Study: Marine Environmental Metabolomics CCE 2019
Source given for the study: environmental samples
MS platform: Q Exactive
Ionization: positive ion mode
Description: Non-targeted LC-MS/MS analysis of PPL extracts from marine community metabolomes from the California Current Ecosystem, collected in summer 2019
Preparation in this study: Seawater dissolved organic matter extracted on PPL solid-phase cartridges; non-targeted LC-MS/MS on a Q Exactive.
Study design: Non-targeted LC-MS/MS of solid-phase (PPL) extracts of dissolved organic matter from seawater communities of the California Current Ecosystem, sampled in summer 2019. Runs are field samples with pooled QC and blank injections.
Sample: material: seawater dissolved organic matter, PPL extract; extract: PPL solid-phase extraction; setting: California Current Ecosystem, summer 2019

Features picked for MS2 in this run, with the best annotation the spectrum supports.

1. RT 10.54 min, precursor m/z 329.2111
{79.0549, 43} = C6H7+,{81.0705, 59} = C6H9+,{93.0704, 55} = C7H9+,{105.0702, 44} = C8H9+,{107.0859, 45} = C8H11+,{131.0857, 54} = C10H11+,{133.1013, 96},{149.0962, 84} = C10H13O+,{157.1012, 49} = C12H13+,{181.1012, 42} = C14H13+,{199.1118, 62} = C14H15O+,{213.1274, 51} = C15H17O+,{297.1846, 54},{329.2114, 100} = precursor
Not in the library, but it fragments like 9-hydroxy-1,4a-dimethyl-7-propan-2-yl-2,3,4,9,10,10a-hexahydrophenanthrene-1-carboxylic acid (CC(C)c1ccc2c(c1)C(O)CC1C(C)(C(=O)O)CCCC21C) offset by +12.0000 = +C. Likely C21H28O3, observed as [M+H]+. The scaffold is a hypothesis.

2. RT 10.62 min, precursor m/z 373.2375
{93.0704, 29} = C7H9+,{95.0497, 49} = C6H7O+,{107.0860, 27} = C8H11+,{109.1016, 32} = C8H13+,{119.0859, 39} = C9H11+,{131.0856, 23} = C10H11+,{133.1015, 23},{143.0856, 28} = C11H11+,{145.1011, 27},{157.1012, 27} = C12H13+,{171.1169, 100} = C13H15+,{203.1435, 30} = C14H19O+,{281.1905, 25},{373.2368, 28} = precursor
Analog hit: 9-hydroxy-1,4a-dimethyl-7-propan-2-yl-2,3,4,9,10,10a-hexahydrophenanthrene-1-carboxylic acid | CC(C)c1ccc2c(c1)C(O)CC1C(C)(C(=O)O)CCCC21C | [M+H]+ | delta +56.0262 | +C3H4O. Likely C23H32O4, observed as [M+H]+. The formula is firmer than the structure.

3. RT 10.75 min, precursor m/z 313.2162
{81.0706, 48} = C6H9+,{95.0861, 66} = C7H11+,{105.0702, 44} = C8H9+,{107.0858, 37} = C8H11+,{109.1015, 39} = C8H13+,{119.0859, 39} = C9H11+,{121.1014, 73} = C9H13+,{131.0855, 35} = C10H11+,{133.1013, 49},{143.0857, 36} = C11H11+,{161.0962, 42} = C11H13O+,{197.1328, 34} = C15H17+,{281.1891, 34},{313.2156, 100} = precursor
Composition C21H29O2+; not identified further. (p = 1.00).
Ranked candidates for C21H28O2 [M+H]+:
  dydrogesterone, CC(=O)C1CCC2C3C=CC4=CC(=O)CCC4(C)C3CCC12C: 14%
  something else: 86%

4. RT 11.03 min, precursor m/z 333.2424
{81.0705, 64} = C6H9+,{89.0603, 100},{91.0548, 80} = C7H7+,{93.0703, 54} = C7H9+,{105.0701, 45} = C8H9+,{107.0859, 43} = C8H11+,{117.0703, 99} = C9H9+,{119.0858, 61} = C9H11+,{121.1015, 46} = C9H13+,{131.0856, 54} = C10H11+,{133.1013, 63},{145.1014, 48},{151.0970, 47},{159.1170, 51} = C12H15+
C21H33O3+; most likely C21H32O3 as [M+H]+. No structure assigned. (p = 0.86)

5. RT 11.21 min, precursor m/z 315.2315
{81.0704, 13} = C6H9+,{91.0546, 14} = C7H7+,{105.0703, 10} = C8H9+,{117.0701, 22} = C9H9+,{119.0858, 9} = C9H11+,{131.0858, 19} = C10H11+,{133.1017, 14},{145.1011, 20},{159.1165, 12} = C12H15+,{173.1326, 9} = C13H17+,{185.1323, 9} = C14H17+,{265.1947, 9},{283.2059, 18} = C20H27O+ loss of CH4O,{315.2315, 100} = precursor
Composition C21H31O2+; not identified further. (p = 1.00)

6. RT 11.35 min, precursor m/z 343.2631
{81.0706, 23} = C6H9+,{91.0548, 21} = C7H7+,{93.0704, 26} = C7H9+,{107.0859, 20} = C8H11+,{119.0857, 22} = C9H11+,{121.1014, 26} = C9H13+,{131.0858, 29} = C10H11+,{133.1013, 26},{145.1014, 21},{147.1169, 23} = C11H15+,{161.1324, 22} = C12H17+,{293.2256, 21},{311.2369, 28} = C22H31O+ loss of CH4O,{343.2631, 100} = precursor
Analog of FA 22:6; mass difference +14.0157, +CH2. That gives C23H34O2 ([M+H]+). Probably one more CH2 (methylated form or homolog); the site is not known. The link is tentative.

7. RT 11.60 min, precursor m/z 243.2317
{83.0861, 7} = C6H11+,{85.1018, 9} = C6H13+,{89.0604, 8},{95.0859, 7} = C7H11+,{97.1017, 7} = C7H13+,{103.0758, 33} = C5H11O2+,{109.1015, 5} = C8H13+,{117.0913, 22} = C6H13O2+,{121.1016, 5} = C9H13+,{161.0824, 25},{179.0928, 11},{202.1092, 28},{220.1195, 23},{243.2320, 100} = precursor
C15H31O2+; most likely C15H30O2 as [M+H]+. No structure assigned. Likely class: Fatty Acyls. (p = 0.98).
Ranked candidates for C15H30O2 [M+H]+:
  Methyl tetradecanoate, CCCCCCCCCCCCCC(=O)OC: 13%
  something else: 87%
